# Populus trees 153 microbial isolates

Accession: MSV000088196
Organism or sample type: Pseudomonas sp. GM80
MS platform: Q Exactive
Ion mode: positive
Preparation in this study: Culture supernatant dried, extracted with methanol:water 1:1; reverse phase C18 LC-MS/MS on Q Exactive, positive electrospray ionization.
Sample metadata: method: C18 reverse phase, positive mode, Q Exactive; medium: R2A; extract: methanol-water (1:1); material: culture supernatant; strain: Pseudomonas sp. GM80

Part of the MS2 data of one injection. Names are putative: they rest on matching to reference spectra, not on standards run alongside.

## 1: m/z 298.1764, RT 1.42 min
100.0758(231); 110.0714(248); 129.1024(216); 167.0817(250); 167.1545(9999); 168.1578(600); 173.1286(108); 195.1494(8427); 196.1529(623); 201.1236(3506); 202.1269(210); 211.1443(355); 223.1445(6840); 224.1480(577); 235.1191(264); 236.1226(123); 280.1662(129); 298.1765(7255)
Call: Tentative composition C14H24N3O4+. Confidence 0.52.
Assigned peaks: 167.1545 = C10H19N2+ (loss of C4H5NO4); 195.1494 = C11H19N2O+ (loss of C3H5NO3); 201.1236 = C9H17N2O3+ (loss of C5H7NO); 223.1445 = C12H19N2O2+ (loss of C2H5NO2); 298.1765 = precursor

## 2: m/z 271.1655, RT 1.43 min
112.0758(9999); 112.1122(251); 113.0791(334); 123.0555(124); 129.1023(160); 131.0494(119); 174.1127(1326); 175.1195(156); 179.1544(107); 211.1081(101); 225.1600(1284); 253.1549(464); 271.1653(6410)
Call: Ion C13H23N2O4+, likely [M+H]+ of C13H22N2O4; structure open. Likely class: Carboxylic acids and derivatives. Confidence 0.98.
Assigned peaks: 112.0758 = C6H10NO+ (loss of C7H13NO3); 174.1127 = C8H16NO3+ (loss of C5H7NO); 225.1600 = C12H21N2O2+ (loss of CH2O2); 253.1549 = C13H21N2O3+ (loss of H2O); 271.1653 = precursor

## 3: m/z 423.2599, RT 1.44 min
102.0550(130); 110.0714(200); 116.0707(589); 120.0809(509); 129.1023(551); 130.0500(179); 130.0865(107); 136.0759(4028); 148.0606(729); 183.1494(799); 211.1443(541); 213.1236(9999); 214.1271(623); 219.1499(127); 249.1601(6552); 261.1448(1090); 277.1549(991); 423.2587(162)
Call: Ion C21H35N4O5+, likely [M+H]+ of C21H34N4O5; structure open. Likely class: Polypeptides. Confidence 1.00.
Assigned peaks: 116.0707 = C5H10NO2+; 148.0606 = C5H10NO4+; 183.1494 = C10H19N2O+; 211.1443 = C11H19N2O2+; 213.1236 = C10H17N2O3+; 249.1601 = C14H21N2O2+ (loss of C7H14N2O3); 261.1448 = C11H21N2O5+ (loss of C10H14N2); 277.1549 = C15H21N2O3+ (loss of C6H14N2O2); 423.2587 = precursor
Chance of each structure for C21H34N4O5 [M+H]+: CCC(C)C(NC(=O)C1CCCN1)C(=O)N1CCCC1C(=O)N1CCCC1C(=O)O (in silico) (0.07); CC(C)CC(NC(=O)C1CCCN1)C(=O)N1CCCC1C(=O)N1CCCC1C(=O)O (in silico) (0.05); not listed (0.88)

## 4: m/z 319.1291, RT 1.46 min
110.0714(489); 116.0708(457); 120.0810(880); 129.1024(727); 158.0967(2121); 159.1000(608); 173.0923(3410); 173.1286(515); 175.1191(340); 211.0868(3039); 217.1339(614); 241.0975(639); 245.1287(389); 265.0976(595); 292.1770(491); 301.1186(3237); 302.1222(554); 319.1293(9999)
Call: Tentative composition C16H19N2O5+. Confidence 0.65.
Assigned peaks: 116.0708 = C5H10NO2+; 158.0967 = C11H12N+ (loss of C5H7NO5); 173.0923 = C7H13N2O3+ (loss of C9H6O2); 211.0868 = C13H11N2O+ (loss of C3H8O4); 217.1339 = C13H17N2O+ (loss of C3H2O4); 241.0975 = C14H13N2O2+ (loss of C2H6O3); 245.1287 = C14H17N2O2+ (loss of C2H2O3); 265.0976 = C16H13N2O2+ (loss of 3 H2O); 301.1186 = C16H17N2O4+ (loss of H2O); 319.1293 = precursor

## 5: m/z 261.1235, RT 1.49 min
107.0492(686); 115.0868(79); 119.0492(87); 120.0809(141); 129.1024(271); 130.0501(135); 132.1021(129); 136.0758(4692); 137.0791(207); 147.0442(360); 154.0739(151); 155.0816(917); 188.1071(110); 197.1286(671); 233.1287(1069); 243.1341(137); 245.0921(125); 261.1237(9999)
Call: C14H16N2O3, [M+H]+: cyclo(tyrosyl-prolyl) or an isomer (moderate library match). O=C1C(Cc2ccc(O)cc2)N=C(O)C2CCCN12. Compound class: Organic acids and derivatives / Carboxylic acids and derivatives.
Assigned peaks: 107.0492 = C7H7O+ (loss of C7H10N2O2); 119.0492 = C8H7O+ (loss of C6H10N2O2); 147.0442 = C9H7O2+ (loss of C5H10N2O); 155.0816 = C7H11N2O2+ (loss of C7H6O); 188.1071 = C12H14NO+ (loss of C2H3NO2); 233.1287 = C13H17N2O2+ (loss of CO); 261.1237 = precursor

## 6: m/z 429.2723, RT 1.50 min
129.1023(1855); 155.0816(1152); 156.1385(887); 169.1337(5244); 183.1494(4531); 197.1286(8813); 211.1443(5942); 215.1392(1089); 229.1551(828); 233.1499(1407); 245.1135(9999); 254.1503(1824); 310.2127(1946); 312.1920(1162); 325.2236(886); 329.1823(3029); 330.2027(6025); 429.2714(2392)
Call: Composition C20H37N4O6+; not identified further. Likely class: Polypeptides. Confidence 0.99.
Assigned peaks: 155.0816 = C7H11N2O2+; 156.1385 = C9H18NO+; 169.1337 = C9H17N2O+; 183.1494 = C10H19N2O+; 197.1286 = C10H17N2O2+; 211.1443 = C11H19N2O2+; 215.1392 = C10H19N2O3+; 229.1551 = C11H21N2O3+; 233.1499 = C10H21N2O4+ (loss of C10H16N2O2); 245.1135 = C10H17N2O5+ (loss of C10H20N2O); 254.1503 = C12H20N3O3+ (loss of C8H17NO3); 310.2127 = C16H28N3O3+ (loss of C4H9NO3); 312.1920 = C15H26N3O4+ (loss of C5H11NO2); 325.2236 = C16H29N4O3+ (loss of C4H8O3); 329.1823 = C14H25N4O5+ (loss of C6H12O); 330.2027 = C15H28N3O5+ (loss of C5H9NO); 429.2714 = precursor

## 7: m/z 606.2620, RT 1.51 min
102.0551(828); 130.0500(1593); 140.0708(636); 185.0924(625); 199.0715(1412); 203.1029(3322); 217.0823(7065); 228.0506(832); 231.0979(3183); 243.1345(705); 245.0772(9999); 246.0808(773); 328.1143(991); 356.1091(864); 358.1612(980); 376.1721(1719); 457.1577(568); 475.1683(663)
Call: Ion C24H40N5O13+, likely [M+H]+ of C24H39N5O13; structure open. Confidence 0.96.
Assigned peaks: 102.0551 = C4H8NO2+; 130.0500 = C5H8NO3+; 140.0708 = C7H10NO2+; 185.0924 = C8H13N2O3+; 199.0715 = C8H11N2O4+; 203.1029 = C8H15N2O4+; 217.0823 = C8H13N2O5+; 228.0506 = C9H10NO6+; 231.0979 = C9H15N2O5+; 243.1345 = C11H19N2O4+; 245.0772 = C9H13N2O6+; 328.1143 = C13H18N3O7+; 356.1091 = C14H18N3O8+; 358.1612 = C15H24N3O7+; 376.1721 = C15H26N3O8+; 457.1577 = C18H25N4O10+ (loss of C6H15NO3); 475.1683 = C18H27N4O11+ (loss of C6H13NO2)

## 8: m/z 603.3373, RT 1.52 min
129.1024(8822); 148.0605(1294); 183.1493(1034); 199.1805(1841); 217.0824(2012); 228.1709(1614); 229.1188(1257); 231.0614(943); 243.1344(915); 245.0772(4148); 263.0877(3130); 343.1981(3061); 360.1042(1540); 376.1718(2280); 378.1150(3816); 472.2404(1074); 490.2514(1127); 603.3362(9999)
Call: Ion C26H47N6O10+, likely [M+H]+ of C26H46N6O10; structure open. Confidence 0.91.
Assigned peaks: 148.0605 = C5H10NO4+; 183.1493 = C10H19N2O+; 199.1805 = C11H23N2O+; 228.1709 = C11H22N3O2+; 229.1188 = C10H17N2O4+; 231.0614 = C8H11N2O6+; 243.1344 = C11H19N2O4+; 245.0772 = C9H13N2O6+; 263.0877 = C9H15N2O7+; 343.1981 = C15H27N4O5+; 360.1042 = C13H18N3O9+; 376.1718 = C15H26N3O8+; 378.1150 = C13H20N3O10+; 472.2404 = C20H34N5O8+ (loss of C6H13NO2); 490.2514 = C20H36N5O9+ (loss of C6H11NO); 603.3362 = precursor

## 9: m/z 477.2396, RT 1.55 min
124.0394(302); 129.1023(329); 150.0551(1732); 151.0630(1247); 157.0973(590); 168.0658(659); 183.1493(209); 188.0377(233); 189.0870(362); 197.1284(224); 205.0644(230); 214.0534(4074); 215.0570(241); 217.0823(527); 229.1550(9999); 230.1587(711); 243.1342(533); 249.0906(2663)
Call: Composition C20H37N4O7S+; not identified further. Likely class: Polypeptides. Confidence 0.95.
Assigned peaks: 150.0551 = C8H8NO2+; 151.0630 = C8H9NO2+•; 157.0973 = C7H13N2O2+; 168.0658 = C8H10NO3+; 214.0534 = C9H12NO3S+; 217.0823 = C8H13N2O5+; 229.1550 = C11H21N2O3+; 243.1342 = C11H19N2O4+

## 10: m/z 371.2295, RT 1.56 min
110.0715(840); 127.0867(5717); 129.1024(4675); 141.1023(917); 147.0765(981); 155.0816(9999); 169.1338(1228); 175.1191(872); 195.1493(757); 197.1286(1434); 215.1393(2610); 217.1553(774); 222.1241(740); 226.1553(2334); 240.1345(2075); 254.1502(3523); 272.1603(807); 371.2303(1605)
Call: Ion C17H31N4O5+, likely [M+H]+ of C17H30N4O5; structure open. Likely class: Polypeptides. Confidence 0.95.
Assigned peaks: 110.0715 = C5H8N3+; 127.0867 = C6H11N2O+; 141.1023 = C7H13N2O+; 147.0765 = C5H11N2O3+; 155.0816 = C7H11N2O2+; 169.1338 = C9H17N2O+; 175.1191 = C6H15N4O2+ (loss of C11H16O3); 195.1493 = C11H19N2O+ (loss of C6H12N2O4); 197.1286 = C10H17N2O2+ (loss of C7H14N2O3); 215.1393 = C10H19N2O3+ (loss of C7H12N2O2); 217.1553 = C10H21N2O3+ (loss of C7H10N2O2); 222.1241 = C11H16N3O2+ (loss of C6H15NO3); 226.1553 = C11H20N3O2+ (loss of C6H11NO3); 240.1345 = C11H18N3O3+ (loss of C6H13NO2); 254.1502 = C12H20N3O3+ (loss of C5H11NO2); 272.1603 = C12H22N3O4+ (loss of C5H9NO); 371.2303 = precursor

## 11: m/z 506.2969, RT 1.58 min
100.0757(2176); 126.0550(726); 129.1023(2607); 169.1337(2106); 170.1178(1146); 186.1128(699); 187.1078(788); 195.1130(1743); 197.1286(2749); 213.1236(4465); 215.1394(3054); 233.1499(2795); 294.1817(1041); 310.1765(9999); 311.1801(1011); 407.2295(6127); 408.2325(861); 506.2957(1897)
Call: Ion C25H40N5O6+, likely [M+H]+ of C25H39N5O6; structure open. Likely class: Polypeptides. Confidence 0.96.
Assigned peaks: 100.0757 = C5H10NO+; 126.0550 = C6H8NO2+; 169.1337 = C9H17N2O+; 170.1178 = C9H16NO2+; 186.1128 = C9H16NO3+; 187.1078 = C8H15N2O3+; 195.1130 = C10H15N2O2+; 197.1286 = C10H17N2O2+; 213.1236 = C10H17N2O3+; 215.1394 = C10H19N2O3+; 233.1499 = C10H21N2O4+; 294.1817 = C15H24N3O3+; 310.1765 = C15H24N3O4+ (loss of C10H16N2O2); 407.2295 = C20H31N4O5+ (loss of C5H9NO); 506.2957 = precursor
Chance of each structure for C25H39N5O6 [M+H]+: CC(C)C(N)C(=O)N1CCCC1C(=O)N1CCCC1C(=O)N1CCCC1C(=O)N1CCCC1C(=O)O (in silico) (0.20); not listed (0.80)

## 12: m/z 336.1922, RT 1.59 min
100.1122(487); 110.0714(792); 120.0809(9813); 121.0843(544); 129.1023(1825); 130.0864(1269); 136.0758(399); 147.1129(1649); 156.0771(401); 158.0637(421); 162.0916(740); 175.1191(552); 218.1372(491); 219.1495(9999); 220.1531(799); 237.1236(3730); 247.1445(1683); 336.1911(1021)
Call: Ion C17H26N3O4+, likely [M+H]+ of C17H25N3O4; structure open. Confidence 0.96.
Assigned peaks: 100.1122 = C6H14N+; 110.0714 = C5H8N3+; 130.0864 = C6H12NO2+; 147.1129 = C6H15N2O2+ (loss of C11H11NO2); 156.0771 = C6H10N3O2+ (loss of C11H16O2); 162.0916 = C10H12NO+ (loss of C7H14N2O3); 219.1495 = C13H19N2O+ (loss of C4H7NO3); 237.1236 = C12H17N2O3+ (loss of C5H9NO); 247.1445 = C14H19N2O2+ (loss of C3H7NO2); 336.1911 = precursor

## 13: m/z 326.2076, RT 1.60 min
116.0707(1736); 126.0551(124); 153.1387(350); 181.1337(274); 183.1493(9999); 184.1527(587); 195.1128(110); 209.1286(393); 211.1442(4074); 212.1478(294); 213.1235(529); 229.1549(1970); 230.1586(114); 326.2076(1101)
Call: Ion C16H28N3O4+, likely [M+H]+ of C16H27N3O4; structure open. Confidence 0.98.
Assigned peaks: 116.0707 = C5H10NO2+; 183.1493 = C10H19N2O+ (loss of C6H9NO3); 211.1442 = C11H19N2O2+ (loss of C5H9NO2); 213.1235 = C10H17N2O3+ (loss of C6H11NO); 229.1549 = C11H21N2O3+ (loss of C5H7NO); 326.2076 = precursor
Chance of each structure for C16H27N3O4 [M+H]+: Pro-Ile-Pro, CCC(C)C(NC(=O)C1CCCN1)C(=O)N1CCCC1C(=O)O (0.47); Pro-Leu-Pro, CC(C)CC(NC(=O)C1CCCN1)C(=O)N1CCCC1C(=O)O (0.14); not listed (0.39)

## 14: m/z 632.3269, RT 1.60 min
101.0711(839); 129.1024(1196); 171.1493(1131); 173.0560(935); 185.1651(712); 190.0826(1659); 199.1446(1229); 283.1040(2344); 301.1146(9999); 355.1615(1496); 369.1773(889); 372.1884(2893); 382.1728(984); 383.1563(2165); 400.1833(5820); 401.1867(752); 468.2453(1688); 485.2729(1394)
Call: Ion C26H46N7O11+, likely [M+H]+ of C26H45N7O11; structure open. Confidence 0.91.
Assigned peaks: 101.0711 = C4H9N2O+; 171.1493 = C9H19N2O+; 173.0560 = C6H9N2O4+; 185.1651 = C10H21N2O+; 190.0826 = C6H12N3O4+; 199.1446 = C10H19N2O2+; 283.1040 = C11H15N4O5+; 301.1146 = C11H17N4O6+; 372.1884 = C15H26N5O6+; 382.1728 = C16H24N5O6+

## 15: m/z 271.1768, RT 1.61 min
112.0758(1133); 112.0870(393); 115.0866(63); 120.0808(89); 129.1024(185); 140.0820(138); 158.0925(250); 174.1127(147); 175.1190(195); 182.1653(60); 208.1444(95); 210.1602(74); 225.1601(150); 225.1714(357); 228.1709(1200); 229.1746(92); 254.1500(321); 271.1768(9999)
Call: Tentative composition C12H23N4O3+. Confidence 0.59.
Assigned peaks: 112.0758 = C6H10NO+ (loss of C6H13N3O2); 112.0870 = C5H10N3+ (loss of C7H13NO3); 115.0866 = C5H11N2O+ (loss of C7H12N2O2); 140.0820 = C6H10N3O+ (loss of C6H13NO2); 158.0925 = C6H12N3O2+ (loss of C6H11NO); 174.1127 = C8H16NO3+ (loss of C4H7N3); 175.1190 = C6H15N4O2+ (loss of C6H8O); 182.1653 = C10H20N3+ (loss of C2H3NO3); 208.1444 = C11H18N3O+ (loss of CH5NO2); 210.1602 = C11H20N3O+ (loss of CH3NO2); 225.1714 = C11H21N4O+ (loss of CH2O2); 228.1709 = C11H22N3O2+ (loss of HNCO); 254.1500 = C12H20N3O3+ (loss of NH3); 271.1768 = precursor

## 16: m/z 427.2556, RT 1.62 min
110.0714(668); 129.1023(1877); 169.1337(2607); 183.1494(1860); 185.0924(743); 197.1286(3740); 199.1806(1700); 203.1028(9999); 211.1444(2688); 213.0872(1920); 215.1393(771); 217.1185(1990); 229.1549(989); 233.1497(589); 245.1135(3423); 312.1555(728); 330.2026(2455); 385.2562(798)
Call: Ion C20H35N4O6+, likely [M+H]+ of C20H34N4O6; structure open. Confidence 0.98.
Assigned peaks: 110.0714 = C5H8N3+; 169.1337 = C9H17N2O+; 183.1494 = C10H19N2O+; 185.0924 = C8H13N2O3+; 197.1286 = C10H17N2O2+; 199.1806 = C11H23N2O+; 203.1028 = C8H15N2O4+; 211.1444 = C11H19N2O2+; 213.0872 = C9H13N2O4+; 215.1393 = C10H19N2O3+; 217.1185 = C9H17N2O4+; 229.1549 = C11H21N2O3+ (loss of C9H14N2O3); 233.1497 = C10H21N2O4+ (loss of C10H14N2O2); 245.1135 = C10H17N2O5+ (loss of C10H18N2O); 312.1555 = C14H22N3O5+ (loss of C6H13NO); 330.2026 = C15H28N3O5+ (loss of C5H7NO)

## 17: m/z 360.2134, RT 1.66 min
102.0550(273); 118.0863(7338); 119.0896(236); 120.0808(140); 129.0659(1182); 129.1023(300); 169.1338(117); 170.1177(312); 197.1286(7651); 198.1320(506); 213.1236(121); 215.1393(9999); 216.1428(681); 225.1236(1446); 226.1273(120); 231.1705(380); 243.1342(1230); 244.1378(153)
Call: Ion C16H30N3O6+, likely [M+H]+ of C16H29N3O6; structure open. Confidence 1.00.
Assigned peaks: 118.0863 = C5H12NO2+; 129.0659 = C5H9N2O2+; 197.1286 = C10H17N2O2+ (loss of C6H13NO4); 215.1393 = C10H19N2O3+ (loss of C6H11NO3); 225.1236 = C11H17N2O3+ (loss of C5H13NO3); 243.1342 = C11H19N2O4+ (loss of C5H11NO2)
Chance of each structure for C16H29N3O6 [M+H]+: Glu-Leu-Val, CC(C)CC(NC(=O)C(N)CCC(=O)O)C(=O)NC(C(=O)O)C(C)C (0.20); Glu-Ile-Val, CCC(C)C(NC(=O)C(N)CCC(=O)O)C(=O)NC(C(=O)O)C(C)C (0.07); not listed (0.73)

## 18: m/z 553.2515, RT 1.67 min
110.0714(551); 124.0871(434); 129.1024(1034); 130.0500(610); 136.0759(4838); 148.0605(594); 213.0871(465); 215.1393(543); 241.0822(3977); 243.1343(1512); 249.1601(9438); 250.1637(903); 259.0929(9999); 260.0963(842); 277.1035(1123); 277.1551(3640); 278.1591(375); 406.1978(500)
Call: Ion C25H37N4O10+, likely [M+H]+ of C25H36N4O10; structure open. Likely class: Polypeptides. Confidence 1.00.
Assigned peaks: 110.0714 = C5H8N3+; 124.0871 = C6H10N3+; 130.0500 = C5H8NO3+; 148.0605 = C5H10NO4+; 213.0871 = C9H13N2O4+; 215.1393 = C10H19N2O3+; 241.0822 = C10H13N2O5+; 243.1343 = C11H19N2O4+; 249.1601 = C14H21N2O2+; 259.0929 = C10H15N2O6+; 277.1035 = C10H17N2O7+; 277.1551 = C15H21N2O3+; 406.1978 = C20H28N3O6+ (loss of C5H9NO4)

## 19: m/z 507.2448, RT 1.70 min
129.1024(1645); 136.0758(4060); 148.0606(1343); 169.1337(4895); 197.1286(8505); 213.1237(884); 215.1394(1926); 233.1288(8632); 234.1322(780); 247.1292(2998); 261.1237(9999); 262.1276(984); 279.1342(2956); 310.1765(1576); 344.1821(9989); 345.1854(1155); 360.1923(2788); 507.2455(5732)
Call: Ion C24H35N4O8+, likely [M+H]+ of C24H34N4O8; structure open. Likely class: Polypeptides. Confidence 1.00.
Assigned peaks: 148.0606 = C5H10NO4+; 169.1337 = C9H17N2O+; 197.1286 = C10H17N2O2+; 213.1237 = C10H17N2O3+; 215.1394 = C10H19N2O3+; 233.1288 = C13H17N2O2+; 247.1292 = C10H19N2O5+; 261.1237 = C14H17N2O3+; 279.1342 = C14H19N2O4+; 310.1765 = C15H24N3O4+ (loss of C9H11NO4); 344.1821 = C15H26N3O6+ (loss of C9H9NO2); 360.1923 = C19H26N3O4+ (loss of C5H9NO4); 507.2455 = precursor
Chance of each structure for C24H34N4O8 [M+H]+: CC(C)C(NC(=O)C1CCCN1C(=O)C(N)Cc1ccc(O)cc1)C(=O)NC(CCC(=O)O)C(=O)O (in silico) (0.16); not listed (0.84)

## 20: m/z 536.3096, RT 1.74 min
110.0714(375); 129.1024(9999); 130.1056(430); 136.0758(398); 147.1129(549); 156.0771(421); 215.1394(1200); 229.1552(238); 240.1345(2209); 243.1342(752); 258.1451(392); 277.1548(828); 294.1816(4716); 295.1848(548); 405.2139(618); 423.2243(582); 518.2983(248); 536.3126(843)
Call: Ion C26H42N5O7+, likely [M+H]+ of C26H41N5O7; structure open. Confidence 0.99.
Assigned peaks: 147.1129 = C6H15N2O2+; 156.0771 = C6H10N3O2+; 215.1394 = C10H19N2O3+; 240.1345 = C11H18N3O3+; 243.1342 = C11H19N2O4+; 277.1548 = C15H21N2O3+; 294.1816 = C15H24N3O3+; 405.2139 = C20H29N4O5+ (loss of C6H13NO2); 423.2243 = C20H31N4O6+ (loss of C6H11NO); 536.3126 = precursor

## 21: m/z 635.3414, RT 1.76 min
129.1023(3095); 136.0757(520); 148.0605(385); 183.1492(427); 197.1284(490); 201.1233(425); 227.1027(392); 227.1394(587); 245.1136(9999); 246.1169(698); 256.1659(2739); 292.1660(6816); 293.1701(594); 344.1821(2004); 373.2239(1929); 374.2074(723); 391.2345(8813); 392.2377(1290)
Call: Ion C30H47N6O9+, likely [M+H]+ of C30H46N6O9; structure open. Likely class: Carboxylic acids and derivatives. Confidence 0.98.
Assigned peaks: 183.1492 = C10H19N2O+; 197.1284 = C10H17N2O2+; 201.1233 = C9H17N2O3+; 227.1394 = C11H19N2O3+; 245.1136 = C10H17N2O5+; 256.1659 = C12H22N3O3+; 292.1660 = C15H22N3O3+; 344.1821 = C15H26N3O6+; 374.2074 = C20H28N3O4+
Chance of each structure for C30H46N6O9 [M+H]+: CC(C)C(NC(=O)C(CCCCN)NC(=O)C(N)Cc1ccc(O)cc1)C(=O)N1CCCC1C(=O)NC(CCC(=O)O)C(=O)O (in silico) (0.16); not listed (0.84)

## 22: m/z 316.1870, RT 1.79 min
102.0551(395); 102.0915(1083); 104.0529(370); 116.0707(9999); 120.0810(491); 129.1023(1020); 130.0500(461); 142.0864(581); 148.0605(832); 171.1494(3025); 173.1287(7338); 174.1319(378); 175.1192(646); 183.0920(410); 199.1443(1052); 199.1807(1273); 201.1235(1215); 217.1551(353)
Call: Ion C14H26N3O5+, likely [M+H]+ of C14H25N3O5; structure open. Likely class: Carboxylic acids and derivatives. Confidence 0.97.
Assigned peaks: 102.0915 = C5H12NO+; 116.0707 = C5H10NO2+; 130.0500 = C5H8NO3+ (loss of C9H18N2O2); 142.0864 = C7H12NO2+ (loss of C7H14N2O3); 148.0605 = C5H10NO4+ (loss of C9H16N2O); 171.1494 = C9H19N2O+ (loss of C5H7NO4); 173.1287 = C8H17N2O2+ (loss of C6H9NO3); 183.0920 = C12H11N2+ (loss of C2H15NO5); 199.1443 = C10H19N2O2+ (loss of C4H7NO3); 199.1807 = C11H23N2O+ (loss of C3H3NO4); 201.1235 = C9H17N2O3+ (loss of C5H9NO2)

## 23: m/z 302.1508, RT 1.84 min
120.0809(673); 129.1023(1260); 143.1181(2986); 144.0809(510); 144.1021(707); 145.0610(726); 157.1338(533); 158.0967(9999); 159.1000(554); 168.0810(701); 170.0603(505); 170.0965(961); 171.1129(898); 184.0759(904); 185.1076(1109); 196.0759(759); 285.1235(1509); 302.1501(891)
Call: Ion C16H20N3O3+, likely [M+H]+ of C16H19N3O3; structure open. Confidence 0.97.
Assigned peaks: 143.1181 = C7H15N2O+ (loss of C9H5NO2); 144.0809 = C10H10N+ (loss of C6H10N2O3); 144.1021 = C7H14NO2+ (loss of C9H6N2O); 145.0610 = C5H9N2O3+ (loss of C11H11N); 158.0967 = C11H12N+ (loss of C5H8N2O3); 168.0810 = C12H10N+ (loss of C4H10N2O3); 170.0603 = C11H8NO+ (loss of C5H12N2O2); 170.0965 = C12H12N+ (loss of C4H8N2O3); 171.1129 = C8H15N2O2+ (loss of C8H5NO); 184.0759 = C12H10NO+ (loss of C4H10N2O2); 185.1076 = C12H13N2+ (loss of C4H7NO3); 196.0759 = C13H10NO+ (loss of C3H10N2O2); 285.1235 = C16H17N2O3+ (loss of NH3); 302.1501 = precursor
Chance of each structure for C16H19N3O3 [M+H]+: CC(NC(=O)C1Cc2c([nH]c3ccccc23)C(C)N1)C(=O)O (in silico) (0.16); not listed (0.84)

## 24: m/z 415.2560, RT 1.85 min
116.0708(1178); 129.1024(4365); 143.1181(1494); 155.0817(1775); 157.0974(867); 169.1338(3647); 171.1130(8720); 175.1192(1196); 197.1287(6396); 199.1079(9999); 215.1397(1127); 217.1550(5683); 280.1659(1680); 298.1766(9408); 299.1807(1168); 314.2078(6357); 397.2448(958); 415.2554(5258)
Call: Ion C19H35N4O6+, likely [M+H]+ of C19H34N4O6; structure open. Likely class: Polypeptides. Confidence 0.97.
Assigned peaks: 116.0708 = C5H10NO2+; 143.1181 = C7H15N2O+; 155.0817 = C7H11N2O2+; 157.0974 = C7H13N2O2+; 169.1338 = C9H17N2O+; 171.1130 = C8H15N2O2+; 175.1192 = C6H15N4O2+; 197.1287 = C10H17N2O2+; 199.1079 = C9H15N2O3+; 215.1397 = C10H19N2O3+; 217.1550 = C10H21N2O3+ (loss of C9H14N2O3); 280.1659 = C14H22N3O3+ (loss of C5H13NO3); 298.1766 = C14H24N3O4+ (loss of C5H11NO2); 314.2078 = C15H28N3O4+ (loss of C4H7NO2); 397.2448 = C19H33N4O5+ (loss of H2O); 415.2554 = precursor
Chance of each structure for C19H34N4O6 [M+H]+: CC(C)C(NC(=O)C(NC(=O)C1CCCN1C(=O)C(N)C(C)O)C(C)C)C(=O)O (in silico) (0.18); not listed (0.82)

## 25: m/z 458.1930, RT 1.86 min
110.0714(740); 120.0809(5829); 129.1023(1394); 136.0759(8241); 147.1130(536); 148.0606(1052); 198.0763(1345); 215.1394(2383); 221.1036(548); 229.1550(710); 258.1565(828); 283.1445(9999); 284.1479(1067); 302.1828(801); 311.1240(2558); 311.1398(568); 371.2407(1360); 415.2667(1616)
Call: Ion C23H28N3O7+, likely [M+H]+ of C23H27N3O7; structure open. Confidence 0.98.
Assigned peaks: 110.0714 = C5H8N3+; 147.1130 = C6H15N2O2+; 148.0606 = C5H10NO4+; 198.0763 = C9H12NO4+; 215.1394 = C10H19N2O3+; 229.1550 = C11H21N2O3+; 283.1445 = C17H19N2O2+ (loss of C6H9NO5); 311.1240 = C14H19N2O6+ (loss of C9H9NO); 311.1398 = C18H19N2O3+ (loss of C5H9NO4)
Chance of each structure for C23H27N3O7 [M+H]+: Phe-Tyr-Glu, NC(Cc1ccccc1)C(=O)NC(Cc1ccc(O)cc1)C(=O)NC(CCC(=O)O)C(=O)O (0.47); Tyr-Phe-Glu, NC(Cc1ccc(O)cc1)C(=O)NC(Cc1ccccc1)C(=O)NC(CCC(=O)O)C(=O)O (0.04); not listed (0.49)

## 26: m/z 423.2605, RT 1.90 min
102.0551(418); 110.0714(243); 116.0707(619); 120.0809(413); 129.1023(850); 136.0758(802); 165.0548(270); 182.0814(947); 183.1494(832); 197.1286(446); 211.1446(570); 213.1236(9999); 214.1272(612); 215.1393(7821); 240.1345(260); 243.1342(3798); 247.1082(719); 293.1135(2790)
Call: Ion C21H35N4O5+, likely [M+H]+ of C21H34N4O5; structure open. Likely class: Polypeptides. Confidence 1.00.
Assigned peaks: 102.0551 = C4H8NO2+; 116.0707 = C5H10NO2+; 182.0814 = C9H12NO3+; 183.1494 = C10H19N2O+; 197.1286 = C10H17N2O2+; 211.1446 = C11H19N2O2+; 213.1236 = C10H17N2O3+; 215.1393 = C10H19N2O3+; 243.1342 = C11H19N2O4+ (loss of C10H16N2O); 247.1082 = C13H15N2O3+ (loss of C8H20N2O2); 293.1135 = C14H17N2O5+ (loss of C7H18N2)
Chance of each structure for C21H34N4O5 [M+H]+: CCC(C)C(NC(=O)C1CCCN1)C(=O)N1CCCC1C(=O)N1CCCC1C(=O)O (in silico) (0.07); CC(C)CC(NC(=O)C1CCCN1)C(=O)N1CCCC1C(=O)N1CCCC1C(=O)O (in silico) (0.04); not listed (0.89)

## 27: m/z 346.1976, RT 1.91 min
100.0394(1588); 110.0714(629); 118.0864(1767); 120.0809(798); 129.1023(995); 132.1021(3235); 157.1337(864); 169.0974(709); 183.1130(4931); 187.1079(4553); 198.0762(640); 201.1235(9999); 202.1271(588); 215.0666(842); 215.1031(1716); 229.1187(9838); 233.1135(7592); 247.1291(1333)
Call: Ion C15H28N3O6+, likely [M+H]+ of C15H27N3O6; structure open. Confidence 0.99.
Assigned peaks: 100.0394 = C4H6NO2+; 110.0714 = C5H8N3+; 118.0864 = C5H12NO2+; 132.1021 = C6H14NO2+; 157.1337 = C8H17N2O+ (loss of C7H11NO5); 169.0974 = C8H13N2O2+ (loss of C7H15NO4); 183.1130 = C9H15N2O2+ (loss of C6H13NO4); 187.1079 = C8H15N2O3+ (loss of C7H13NO3); 198.0762 = C9H12NO4+ (loss of C6H16N2O2); 201.1235 = C9H17N2O3+ (loss of C6H11NO3); 215.0666 = C8H11N2O5+ (loss of C7H17NO); 215.1031 = C9H15N2O4+ (loss of C6H13NO2); 229.1187 = C10H17N2O4+ (loss of C5H11NO2); 233.1135 = C9H17N2O5+ (loss of C6H11NO); 247.1291 = C10H19N2O5+ (loss of C5H9NO)

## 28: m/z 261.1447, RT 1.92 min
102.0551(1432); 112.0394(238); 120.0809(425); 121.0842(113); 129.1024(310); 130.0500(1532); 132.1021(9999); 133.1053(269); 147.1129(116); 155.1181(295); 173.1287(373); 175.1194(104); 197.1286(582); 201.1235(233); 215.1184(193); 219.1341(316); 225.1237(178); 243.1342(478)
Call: Composition C11H21N2O5+; not identified further. Likely class: Carboxylic acids and derivatives. Confidence 1.00.
Assigned peaks: 102.0551 = C4H8NO2+ (loss of C7H13NO3); 130.0500 = C5H8NO3+ (loss of C6H13NO2); 132.1021 = C6H14NO2+ (loss of C5H7NO3); 197.1286 = C10H17N2O2+ (loss of CH2O2 + H2O); 243.1342 = C11H19N2O4+ (loss of H2O)

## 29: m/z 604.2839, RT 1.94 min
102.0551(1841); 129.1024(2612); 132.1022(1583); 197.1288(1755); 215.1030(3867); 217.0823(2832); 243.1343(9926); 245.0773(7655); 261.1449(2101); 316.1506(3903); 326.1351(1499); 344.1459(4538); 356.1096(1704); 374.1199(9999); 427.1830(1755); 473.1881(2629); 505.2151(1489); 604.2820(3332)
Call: Ion C25H42N5O12+, likely [M+H]+ of C25H41N5O12; structure open. Likely class: Carboxylic acids and derivatives. Confidence 1.00.
Assigned peaks: 102.0551 = C4H8NO2+; 132.1022 = C6H14NO2+; 197.1288 = C10H17N2O2+; 215.1030 = C9H15N2O4+; 217.0823 = C8H13N2O5+; 243.1343 = C11H19N2O4+; 245.0773 = C9H13N2O6+; 261.1449 = C11H21N2O5+; 316.1506 = C13H22N3O6+; 326.1351 = C14H20N3O6+; 344.1459 = C14H22N3O7+; 356.1096 = C14H18N3O8+; 374.1199 = C14H20N3O9+; 473.1881 = C19H29N4O10+ (loss of C6H13NO2); 505.2151 = C20H33N4O11+ (loss of C5H9NO); 604.2820 = precursor
